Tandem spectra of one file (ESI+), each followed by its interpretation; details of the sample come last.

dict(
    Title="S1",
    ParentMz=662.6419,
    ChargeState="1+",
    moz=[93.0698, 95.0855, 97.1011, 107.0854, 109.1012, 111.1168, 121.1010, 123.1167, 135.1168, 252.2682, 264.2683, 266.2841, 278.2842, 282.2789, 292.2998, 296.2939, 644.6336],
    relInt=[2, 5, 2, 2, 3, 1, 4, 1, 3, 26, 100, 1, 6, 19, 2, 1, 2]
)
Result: Cer 18:1;O2/25:1, C43H83NO3, [M+H]+; ceramide by its class-specific fragments. Eluted at 3824 s.
Peak assignments: m/z 282.2789 C18H36NO+; m/z 278.2842 C19H36N+; m/z 264.2683 C18H34N+; m/z 252.2682 C17H34N+; m/z 95.0855 C7H11+

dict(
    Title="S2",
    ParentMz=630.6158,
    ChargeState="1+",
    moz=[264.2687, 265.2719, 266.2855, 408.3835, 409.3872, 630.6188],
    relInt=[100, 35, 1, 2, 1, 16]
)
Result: Head-group and chain ions give ceramide: Cer 18:1;O2/24:1, C42H81NO3, [M+H-H2O]+. Double-bond positions are not determined. Eluted at 3766 s.
Peak assignments: m/z 630.6188 C42H80NO2+ (precursor); m/z 264.2687 C18H34N+

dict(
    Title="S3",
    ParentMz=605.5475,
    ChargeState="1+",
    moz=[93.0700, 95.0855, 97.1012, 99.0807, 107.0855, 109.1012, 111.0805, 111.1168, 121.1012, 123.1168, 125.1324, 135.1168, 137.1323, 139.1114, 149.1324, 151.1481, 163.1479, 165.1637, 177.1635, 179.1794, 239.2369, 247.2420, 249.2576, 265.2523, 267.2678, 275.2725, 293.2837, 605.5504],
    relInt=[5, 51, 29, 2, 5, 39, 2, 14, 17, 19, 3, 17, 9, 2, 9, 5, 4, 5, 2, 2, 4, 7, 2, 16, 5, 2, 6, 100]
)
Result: Ion C39H73O4+, likely [M+H-H2O]+ of C39H74O5; structure open. Class: Glycerolipids. Eluted at 3799 s.
Peak assignments: m/z 605.5504 C39H73O4+ (precursor); m/z 293.2837 C20H37O+; m/z 275.2725 C20H35+; m/z 267.2678 C18H35O+; m/z 265.2523 C18H33O+; m/z 247.2420 C18H31+; m/z 239.2369 C16H31O+; m/z 177.1635 C13H21+; m/z 165.1637 C12H21+; m/z 163.1479 C12H19+; m/z 151.1481 C11H19+; m/z 149.1324 C11H17+; m/z 137.1323 C10H17+; m/z 135.1168 C10H15+; m/z 125.1324 C9H17+; m/z 123.1168 C9H15+; m/z 121.1012 C9H13+; m/z 111.1168 C8H15+; m/z 109.1012 C8H13+; m/z 107.0855 C8H11+; m/z 97.1012 C7H13+; m/z 95.0855 C7H11+; m/z 93.0700 C7H9+

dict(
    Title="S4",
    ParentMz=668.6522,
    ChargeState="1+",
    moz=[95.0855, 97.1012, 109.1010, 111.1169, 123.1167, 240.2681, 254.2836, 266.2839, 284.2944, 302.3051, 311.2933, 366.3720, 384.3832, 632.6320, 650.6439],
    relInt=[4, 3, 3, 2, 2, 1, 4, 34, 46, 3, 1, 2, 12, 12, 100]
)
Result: Ion C42H86NO4+, likely [M+H]+ of C42H85NO4; structure open. Eluted at 3804 s.
Peak assignments: m/z 650.6439 C42H84NO3+ (loss of H2O); m/z 632.6320 C42H82NO2+ (loss of 2 H2O); m/z 384.3832 C24H50NO2+; m/z 284.2944 C18H38NO+; m/z 266.2839 C18H36N+; m/z 254.2836 C17H36N+; m/z 95.0855 C7H11+

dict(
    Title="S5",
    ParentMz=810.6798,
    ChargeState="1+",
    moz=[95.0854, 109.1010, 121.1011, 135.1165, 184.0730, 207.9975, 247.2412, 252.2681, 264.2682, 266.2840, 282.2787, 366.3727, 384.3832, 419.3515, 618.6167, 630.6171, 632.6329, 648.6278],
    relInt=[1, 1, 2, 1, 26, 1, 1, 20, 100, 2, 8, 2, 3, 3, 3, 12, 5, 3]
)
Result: HexCer 18:1;O2/24:1, C48H91NO8, [M+H]+; hexosylceramide by its class-specific fragments. Double-bond positions are not determined. Eluted at 3786 s.
Peak assignments: m/z 632.6329 C42H82NO2+ (loss of C6H10O6); m/z 630.6171 C42H80NO2+ (loss of C6H12O6); m/z 282.2787 C18H36NO+; m/z 264.2682 C18H34N+; m/z 252.2681 C17H34N+

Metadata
Species: Mus musculus
MS platform: LTQ Orbitrap Velos
Treatment: West Nile virus E218A mutant
Time: 2 days
Strain: C57BL/6J
Method: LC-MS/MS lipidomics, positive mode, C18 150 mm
Extract: MPLEx chloroform/methanol, lipid phase
Material: brain cortex
Study: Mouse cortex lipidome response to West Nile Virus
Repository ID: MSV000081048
